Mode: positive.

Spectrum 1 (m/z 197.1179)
197.118[100] (C11H17O3+ precursor); 180.110[13]; 179.107[94] (C11H15O2+); 176.014[9]; 161.096[29] (C11H13O+); 158.003[24]; 156.966[10]; 151.112[8] (C10H15O+);
144.966[6]; 137.097[7] (C9H13O+); 135.117[55] (C10H15+); 133.950[8]; 133.101[28] (C10H13+); 126.956[23]; 125.003[23]; 115.964[6];
109.101[6] (C8H13+); 107.086[35] (C8H11+); 106.992[25]; 97.065[5]; 93.070[8] (C7H9+); 86.973[5]
Assignment: Level 3: C11H16O3 | [M+H]+ | Loliolide or isomer | CC1(C)CC(O)CC2(C)OC(=O)C=C12. Compound class: Organoheterocyclic compounds > Benzofurans. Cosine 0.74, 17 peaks. RT 2.8 min.

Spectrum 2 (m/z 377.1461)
377.146[81] (C17H21N4O6+ precursor); 244.092[15]; 243.088[100] (C12H11N4O2+); 216.077[5] (C11H10N3O2+); 172.087[8] (C10H10N3+); 99.044[6] (C5H7O2+); 81.034[4] (C5H5O+); 75.044[4] (C3H7O2+);
69.034[12] (C4H5O+); 57.034[6] (C3H5O+)
Assignment: Riboflavin, C17H20N4O6, [M+H]+, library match (level 2). SMILES Cc1cc2nc3c(=O)[nH]c(=O)nc-3n(CC(O)C(O)C(O)CO)c2cc1C Isomers are not excluded. Class: Pteridines and derivatives. RT 2.4 min.

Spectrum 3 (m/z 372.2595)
338.959[6]; 328.204[8]; 327.202[59] (C14H31O8+); 325.126[6]; 277.772[6]; 177.112[13] (C8H17O4+); 175.034[13]; 147.191[6];
136.921[7]; 133.086[84] (C6H13O3+); 108.923[6]; 103.039[10] (C4H7O3+); 89.060[100] (C4H9O2+)
Assignment: Likely formula C16H34O8 ([M+NH4]+, ion C16H38NO8+). Likely class: Organooxygen compounds. Estimated probability 0.92. RT 2.2 min.
Candidates for C16H34O8 [M+NH4]+, with the chance of each: CCOCCOCCOCCOCCOCCOCCOCCO 20% | something else 80%

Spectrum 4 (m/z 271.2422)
271.242[100] (C20H31+ precursor); 215.180[16] (C16H23+); 201.164[11] (C15H21+); 177.164[7] (C13H21+); 175.149[13] (C13H19+); 163.148[14] (C12H19+); 161.133[16] (C12H17+); 159.117[10] (C12H15+);
149.133[17] (C11H17+); 147.117[14] (C11H15+); 145.101[7] (C11H13+); 135.117[9] (C10H15+); 133.102[8] (C10H13+); 123.117[11] (C9H15+); 121.101[22] (C9H13+); 119.086[12] (C9H11+);
109.101[24] (C8H13+); 107.086[18] (C8H11+); 105.070[9] (C8H9+); 95.086[23] (C7H11+); 93.070[7] (C7H9+); 81.070[17] (C6H9+)
Assignment: Composition C20H31+; not identified further. Estimated probability 1.00. RT 4.5 min.

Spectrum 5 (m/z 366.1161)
366.116[17] (C15H21NNaO8+ precursor); 324.002[18]; 322.126[6] (C14H21NNaO6+); 280.012[4]; 264.988[24]; 251.980[4]; 247.077[12]; 246.074[100] (C11H13NNaO4+);
239.009[9]; 222.954[3]; 188.071[9] (C11H10NO2+); 143.032[41] (C4H8NaO4+)
Assignment: Likely formula C15H21NO8 ([M+Na]+, ion C15H21NNaO8+). Estimated probability 0.98. RT 0.4 min.
Candidates for C15H21NO8 [M+Na]+, with the chance of each: O=CC(NC(Cc1ccc(O)cc1)C(=O)O)C(O)C(O)C(O)CO (in silico) 17% | NC(Cc1ccc(O)cc1)C(=O)OC(C=O)C(O)C(O)C(O)CO 3% | something else 80%

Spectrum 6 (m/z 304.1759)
304.176[100] (C14H26NO6+ precursor); 274.713[7]; 268.223[7]; 245.102[19] (C11H17O6+); 227.092[17] (C11H15O5+); 161.081[17] (C7H13O4+); 143.071[40] (C7H11O3+); 125.060[58] (C7H9O2+);
115.075[11] (C6H11O2+); 97.065[6] (C6H9O+); 85.029[70] (C4H5O2+); 78.088[5]; 69.070[10] (C5H9+); 60.081[20] (C3H10N+)
Assignment: Fragments are those of a acylcarnitine. Mass fits CAR 7:1;O2, C14H25NO6, as [M+H]+. RT 1.1 min.

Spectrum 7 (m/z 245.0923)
193.123[4]; 171.064[12]; 170.060[100] (C11H8NO+); 169.086[10]; 124.087[11]; 123.081[3]; 109.065[8] (C7H9O+)
Assignment: Likely formula C13H12N2O3 ([M+H]+, ion C13H13N2O3+). Likely class: Carboxylic acids and derivatives. Estimated probability 0.95. RT 3.0 min.
Candidates for C13H12N2O3 [M+H]+, with the chance of each: 2-[3-(1H-indol-2-yl)prop-2-enoylamino]acetic acid, O=C(O)CNC(=O)C=Cc1cc2ccccc2[nH]1 21% | Indolyl-3-acryloylglycine, O=C(O)CNC(=O)C=Cc1c[nH]c2ccccc12 20% | something else 59%

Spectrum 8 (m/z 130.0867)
130.087[13] (C6H12NO2+ precursor); 90.055[4]; 86.096[100] (C5H12N+); 84.081[53] (C5H10N+); 84.045[43] (C4H6NO+); 69.070[8] (C5H9+)
Assignment: Likely formula C6H11NO2 ([M+H]+, ion C6H12NO2+). Estimated probability 0.90. RT 0.3 min.
Candidates for C6H11NO2 [M+H]+, with the chance of each: 2-iminohexanoic acid, CCCCC(=N)C(=O)O 8% | 2-imino-3-methylpentanoic acid, CCC(C)C(=N)C(=O)O 7% | something else 85%

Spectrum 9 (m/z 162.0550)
162.055[5] (C9H8NO2+ precursor); 139.983[21]; 127.039[6]; 117.980[10]; 117.055[29]; 116.972[9]; 114.957[6]; 106.037[7];
105.034[100] (C7H5O+); 103.039[11]; 99.044[12]; 85.029[24] (C4H5O2+); 84.960[15]; 83.049[15]; 83.013[13] (C4H3O2+); 80.945[6];
75.044[7]; 73.029[7] (C3H5O2+); 71.050[6]; 69.034[10] (C4H5O+); 60.081[9]; 57.034[6] (C3H5O+)
Assignment: Composition C9H8NO2+; not identified further. Estimated probability 0.93. RT 1.7 min.
Candidates, with the chance of each: Hippuric acid, O=C(O)CNC(=O)c1ccccc1 as [M+H-H2O]+ 45% | 2-phenyloxazol-5(4H)-one, O=C1CN=C(c2ccccc2)O1 as [M+H]+ 6% | something else 49%

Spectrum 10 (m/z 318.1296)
232.082[18] (C9H14NO6+); 214.071[54] (C9H12NO5+); 198.088[28] (C8H12N3O3+); 197.099[10]; 188.092[13] (C8H14NO4+); 170.081[34] (C8H12NO3+); 156.077[100] (C6H10N3O2+); 154.098[14] (C7H12N3O+);
154.050[15] (C7H8NO3+); 132.102[13] (C6H14NO2+); 130.050[92] (C5H8NO3+); 127.039[13] (C6H7O3+); 124.040[10] (C6H6NO2+); 112.040[11] (C5H6NO2+); 110.072[13] (C5H8N3+); 110.060[15] (C6H8NO+);
88.039[87] (C3H6NO2+); 86.097[12] (C5H12N+); 86.060[39] (C4H8NO+); 85.029[36] (C4H5O2+); 84.045[14] (C4H6NO+); 69.045[32] (C3H5N2+)
Assignment: Likely formula C12H19N3O7 ([M+H]+, ion C12H20N3O7+). Estimated probability 0.75. RT 0.4 min.
Candidates for C12H19N3O7 [M+H]+, with the chance of each: O=C(O)C(Cn1ccnc1)NC1OC(CO)C(O)C(O)C1O (in silico) 16% | something else 84%

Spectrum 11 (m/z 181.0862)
181.086[100] (C10H13O3+ precursor); 164.079[2]; 163.075[22] (C10H11O2+); 153.055[16] (C8H9O3+); 141.959[3]; 139.988[2]; 139.039[17] (C7H7O3+); 135.081[5] (C9H11O+);
135.044[3] (C8H7O2+); 131.975[2]; 123.081[3] (C8H11O+); 121.029[4] (C7H5O2+); 116.972[3]; 113.964[10]; 113.023[2] (C5H5O3+); 112.967[2];
107.086[3] (C8H11+); 95.086[3] (C7H11+); 93.070[2] (C7H9+); 93.034[2] (C6H5O+); 79.054[3] (C6H7+); 71.049[6] (C4H7O+)
Assignment: Composition C10H13O3+; not identified further. Estimated probability 1.00. RT 3.9 min.

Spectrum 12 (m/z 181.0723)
181.072[100] (C7H9N4O2+ precursor); 142.061[12] (C5H8N3O2+); 136.076[1]; 125.054[1]; 124.051[24] (C5H6N3O+)
Assignment: Likely formula C7H8N4O2 ([M+H]+, ion C7H9N4O2+). Estimated probability 0.98. RT 1.0 min.
Candidates for C7H8N4O2 [M+H]+, with the chance of each: Theophylline, Cn1c(=O)c2[nH]cnc2n(C)c1=O 44% | Paraxanthine, Cn1c(O)nc2ncn(C)c2c1=O 13% | Cn1c2ncnc-2c(O)n(C)c1=O 10% | 1,9-dimethyl-3H-purine-2,6-dione, Cn1c(=O)[nH]c2c(ncn2C)c1=O 3% | something else 30%

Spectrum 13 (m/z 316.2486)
316.248[33] (C17H34NO4+ precursor); 299.140[11]; 257.175[10] (C14H25O4+); 201.055[8]; 101.060[4] (C5H9O2+); 95.086[4]; 90.977[5]; 86.032[5];
85.029[100] (C4H5O2+); 81.070[4] (C6H9+); 60.081[12] (C3H10N+)
Assignment: acylcarnitine; CAR 10:0; C17H33NO4; [M+H]+. RT 4.1 min.

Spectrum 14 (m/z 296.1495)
296.150[21] (C15H22NO5+ precursor); 237.076[44] (C12H13O5+); 232.265[4]; 167.135[3]; 153.055[37] (C8H9O3+); 148.165[3]; 141.851[3]; 135.045[27] (C8H7O2+);
132.066[6] (C5H10NO3+); 117.108[3]; 109.065[3]; 86.032[4]; 85.029[100] (C4H5O2+)
Assignment: Composition C15H22NO5+; not identified further. Estimated probability 0.98. RT 2.5 min.

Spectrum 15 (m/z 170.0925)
170.093[62] (C7H12N3O2+ precursor); 142.147[8]; 141.041[6]; 126.103[11] (C6H12N3+); 125.091[7]; 125.071[7] (C6H9N2O+); 124.087[100] (C6H10N3+); 109.076[38] (C6H9N2+);
100.112[22]; 97.076[8] (C5H9N2+); 96.068[19]; 89.071[6] (C3H9N2O+); 88.953[6]; 83.061[5] (C4H7N2+)
Assignment: Likely formula C7H11N3O2 ([M+H]+, ion C7H12N3O2+). Estimated probability 0.96. RT 0.4 min.
Candidates for C7H11N3O2 [M+H]+, with the chance of each: 3-methylhistidine, Cn1cncc1CC(N)C(=O)O 30% | 1-Methyl-L-histidine, Cn1cnc(CC(N)C(=O)O)c1 28% | something else 42%

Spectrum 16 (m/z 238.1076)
196.098[3]; 193.106[5]; 192.102[39] (C11H14NO2+); 166.087[6] (C9H12NO2+); 135.117[22] (C10H15+); 123.081[5] (C8H11O+); 121.085[8]; 120.081[100] (C8H10N+);
105.018[10] (C3H5O4+); 93.070[21] (C7H9+); 90.977[5]
Assignment: Likely formula C12H15NO4 ([M+H]+, ion C12H16NO4+). Likely class: Carboxylic acids and derivatives. Estimated probability 0.92. RT 2.8 min.
Candidates for C12H15NO4 [M+H]+, with the chance of each: N-lactoyl-phenylalanine, CC(O)C(=O)NC(Cc1ccccc1)C(=O)O 17% | something else 83%

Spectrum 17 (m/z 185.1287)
185.129[19] (C9H17N2O2+ precursor); 175.032[7]; 166.026[5]; 143.118[14] (C7H15N2O+); 127.095[8]; 126.092[100] (C7H12NO+); 125.108[27] (C7H13N2+); 100.076[7] (C5H10NO+);
98.060[6] (C5H8NO+)
Assignment: Composition C9H17N2O2+; not identified further. Estimated probability 1.00. RT 0.6 min.

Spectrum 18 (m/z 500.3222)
271.242[71] (C20H31+); 215.180[52] (C16H23+); 201.164[26] (C15H21+); 189.164[23] (C14H21+); 175.148[50] (C13H19+); 163.148[52] (C12H19+); 161.132[54] (C12H17+); 159.117[46] (C12H15+);
149.133[70] (C11H17+); 147.117[49] (C11H15+); 145.101[27] (C11H13+); 135.117[49] (C10H15+); 133.102[33] (C10H13+); 123.117[32] (C9H15+); 121.101[84] (C9H13+); 119.086[49] (C9H11+);
109.101[100] (C8H13+); 107.086[93] (C8H11+); 105.070[31] (C8H9+); 95.086[100] (C7H11+); 93.070[39] (C7H9+); 81.070[95] (C6H9+)
Assignment: Likely formula C26H42O8 ([M+NH4]+, ion C26H46NO8+). Estimated probability 0.96. RT 4.5 min.

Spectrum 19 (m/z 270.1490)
254.248[22]; 168.089[13]; 167.086[100] (C13H11+); 135.003[3]; 100.076[4]; 91.888[3]; 81.070[4]
Assignment: Composition C17H20NO2+; not identified further. Estimated probability 0.94. RT 4.4 min.
Candidates for C17H16O2 [M+NH4]+, with the chance of each: benzhydryl 2-methylprop-2-enoate, C=C(C)C(=O)OC(c1ccccc1)c1ccccc1 17% | benzhydryl cyclopropanecarboxylate, O=C(OC(c1ccccc1)c1ccccc1)C1CC1 5% | (4-phenylphenyl)methyl 2-methylprop-2-enoate, C=C(C)C(=O)OCc1ccc(-c2ccccc2)cc1 5% | benzhydryl (Z)-but-2-enoate, CC=CC(=O)OC(c1ccccc1)c1ccccc1 5% | (4-phenylphenyl)methyl but-2-enoate, CC=CC(=O)OCc1ccc(-c2ccccc2)cc1 4% | something else 64%

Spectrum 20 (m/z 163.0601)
146.082[43]; 144.066[14]; 139.983[20]; 127.039[17] (C6H7O3+); 119.975[16]; 118.968[17]; 117.960[14]; 117.055[100] (C5H9O3+);
103.039[67] (C4H7O3+); 99.044[56] (C5H7O2+); 85.029[80] (C4H5O2+); 84.960[24]; 83.049[65] (C5H7O+); 83.013[51] (C4H3O2+); 81.034[13] (C5H5O+); 75.044[43] (C3H7O2+);
73.029[31] (C3H5O2+); 71.049[36] (C4H7O+); 69.034[31] (C4H5O+); 61.029[25] (C2H5O2+); 60.081[38]; 57.034[25] (C3H5O+)
Assignment: Composition C6H11O5+; not identified further. Estimated probability 0.99. RT 1.4 min.

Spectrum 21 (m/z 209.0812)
209.081[67] (C11H13O4+ precursor); 203.939[13]; 191.071[72] (C11H11O3+); 167.071[100] (C9H11O3+); 163.076[52] (C10H11O2+); 151.112[21]; 149.060[14] (C9H9O2+); 147.117[23];
146.030[17]; 139.124[10]; 139.076[65] (C8H11O2+); 133.102[10]; 125.987[16]; 123.117[11]; 123.081[11] (C8H11O+); 121.102[11] (C9H13+);
119.086[11] (C9H11+); 117.960[14]; 107.086[18] (C8H11+); 93.070[13] (C7H9+); 84.960[36]; 81.070[11] (C6H9+)
Assignment: Composition C11H13O4+; not identified further. Estimated probability 1.00. RT 3.6 min.

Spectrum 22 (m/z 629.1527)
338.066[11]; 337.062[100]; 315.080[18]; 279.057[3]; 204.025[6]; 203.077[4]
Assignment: Unassigned. RT 0.4 min.

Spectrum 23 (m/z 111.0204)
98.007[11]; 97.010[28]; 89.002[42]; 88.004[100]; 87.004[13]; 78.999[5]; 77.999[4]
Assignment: Not annotated. RT 4.0 min.

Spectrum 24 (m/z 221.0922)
221.092[13] (C11H13N2O3+ precursor); 205.054[6]; 204.066[9] (C11H10NO3+); 203.082[49] (C11H11N2O2+); 176.090[14]; 176.071[7] (C10H10NO2+); 175.087[100] (C10H11N2O+); 164.930[14];
164.921[5]; 159.064[8]; 158.060[54] (C10H8NO+); 157.076[51] (C10H9N2+); 145.050[26]; 132.988[6]; 132.045[12] (C8H6NO+); 130.066[39] (C9H8N+);
130.050[28] (C5H8NO3+); 90.977[14]; 88.039[52] (C3H6NO2+); 85.029[12] (C4H5O2+); 84.045[11] (C4H6NO+); 61.040[9]
Assignment: Likely formula C11H12N2O3 ([M+H]+, ion C11H13N2O3+). Estimated probability 0.97. RT 0.4 min.
Candidates for C11H12N2O3 [M+H]+, with the chance of each: Oxindolylalanine, NC(CC1C(=O)Nc2ccccc21)C(=O)O 33% | O=C(O)C1CC2(O)c3ccccc3NC2N1 12% | O=CC1CC2(O)c3ccccc3NC2(O)N1 5% | something else 50%

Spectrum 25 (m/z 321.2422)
303.232[59] (C20H31O2+); 285.221[15] (C20H29O+); 229.196[19] (C17H25+); 192.183[14]; 191.180[100] (C14H23+); 189.164[27] (C14H21+); 184.889[50]; 161.132[14] (C12H17+);
149.133[15] (C11H17+); 139.076[22] (C8H11O2+); 135.117[35] (C10H15+); 133.101[17] (C10H13+); 123.117[18] (C9H15+); 121.101[61] (C9H13+); 119.086[19] (C9H11+); 109.101[26] (C8H13+);
107.086[23] (C8H11+); 105.070[20] (C8H9+); 99.044[16] (C5H7O2+); 95.086[50] (C7H11+); 93.070[23] (C7H9+); 81.070[36] (C6H9+)
Assignment: Likely formula C20H32O3 ([M+H]+, ion C20H33O3+). Estimated probability 0.82. RT 4.5 min.

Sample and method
Sample origin: Homo sapiens
Acquired on: Q Exactive
Study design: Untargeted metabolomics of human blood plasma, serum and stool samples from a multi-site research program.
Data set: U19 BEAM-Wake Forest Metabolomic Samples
Tags: Serum, Plasma, Fecal
